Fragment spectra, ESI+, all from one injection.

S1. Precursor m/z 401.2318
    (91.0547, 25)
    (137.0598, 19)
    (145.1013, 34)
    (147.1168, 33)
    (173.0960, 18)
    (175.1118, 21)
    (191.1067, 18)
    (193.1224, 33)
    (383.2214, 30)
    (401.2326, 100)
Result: Composition C24H33O5+; not identified further. Observed at 9.1 min.
Fragment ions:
- 91.0547 = C7H7+
- 137.0598 = C8H9O2+
- 145.1013 = C11H13+
- 147.1168 = C11H15+
- 173.0960 = C12H13O+
- 175.1118 = C12H15O+
- 191.1067 = C12H15O2+
- 193.1224 = C12H17O2+
- 383.2214 = C24H31O4+ loss of H2O
- 401.2326 = precursor

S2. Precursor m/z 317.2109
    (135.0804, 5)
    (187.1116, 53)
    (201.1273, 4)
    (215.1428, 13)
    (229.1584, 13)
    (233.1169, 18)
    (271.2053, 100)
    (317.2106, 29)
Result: Composition C20H29O3+; not identified further. Observed at 9.2 min.
Fragment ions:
- 135.0804 = C9H11O+ loss of C11H18O2
- 187.1116 = C13H15O+ loss of C7H14O2
- 215.1428 = C15H19O+ loss of C5H10O2
- 229.1584 = C16H21O+ loss of C4H8O2
- 233.1169 = C14H17O3+ loss of C6H12
- 271.2053 = C19H27O+ loss of CH2O2
- 317.2106 = precursor

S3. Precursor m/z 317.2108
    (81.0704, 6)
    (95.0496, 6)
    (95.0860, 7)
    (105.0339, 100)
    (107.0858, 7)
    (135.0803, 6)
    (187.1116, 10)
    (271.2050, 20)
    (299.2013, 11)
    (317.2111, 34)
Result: Composition C20H29O3+; not identified further. Observed at 9.3 min.
Fragment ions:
- 81.0704 = C6H9+
- 95.0496 = C6H7O+
- 95.0860 = C7H11+
- 105.0339 = C7H5O+
- 107.0858 = C8H11+
- 135.0803 = C9H11O+ loss of C11H18O2
- 187.1116 = C13H15O+ loss of C7H14O2
- 299.2013 = C20H27O2+ loss of H2O
- 317.2111 = precursor

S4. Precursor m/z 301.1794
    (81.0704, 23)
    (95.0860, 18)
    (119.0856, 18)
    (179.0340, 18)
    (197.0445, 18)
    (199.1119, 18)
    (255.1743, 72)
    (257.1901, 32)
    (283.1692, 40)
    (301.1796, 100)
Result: Composition C19H25O3+; not identified further. Observed at 9.4 min.
Fragment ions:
- 81.0704 = C6H9+
- 95.0860 = C7H11+
- 119.0856 = C9H11+ loss of C10H14O3
- 199.1119 = C14H15O+ loss of C5H10O2
- 255.1743 = C18H23O+ loss of CH2O2
- 257.1901 = C18H25O+ loss of CO2
- 283.1692 = C19H23O2+ loss of H2O
- 301.1796 = precursor

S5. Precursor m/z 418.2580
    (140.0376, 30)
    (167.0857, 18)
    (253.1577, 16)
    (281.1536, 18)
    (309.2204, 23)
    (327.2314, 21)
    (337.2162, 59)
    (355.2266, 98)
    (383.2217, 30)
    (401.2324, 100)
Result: C24H36NO5+; most likely C24H32O5 as [M+NH4]+. No structure assigned. Observed at 9.5 min.
Chance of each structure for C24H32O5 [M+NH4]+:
- CCCCC1=C2CCC=CC2(C2C3=C(CCC2O)C(CCCC)OC3=O)C(=O)O1: 0.21
- something else: 0.79
Fragment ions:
- 167.0857 = C13H11+
- 337.2162 = C23H29O2+ loss of CH7NO3
- 355.2266 = C23H31O3+ loss of CH5NO2
- 383.2217 = C24H31O4+ loss of H2O + NH3
- 401.2324 = C24H33O5+ loss of NH3

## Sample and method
Source given for the study: environmental samples
Instrument: Q Exactive
Preparation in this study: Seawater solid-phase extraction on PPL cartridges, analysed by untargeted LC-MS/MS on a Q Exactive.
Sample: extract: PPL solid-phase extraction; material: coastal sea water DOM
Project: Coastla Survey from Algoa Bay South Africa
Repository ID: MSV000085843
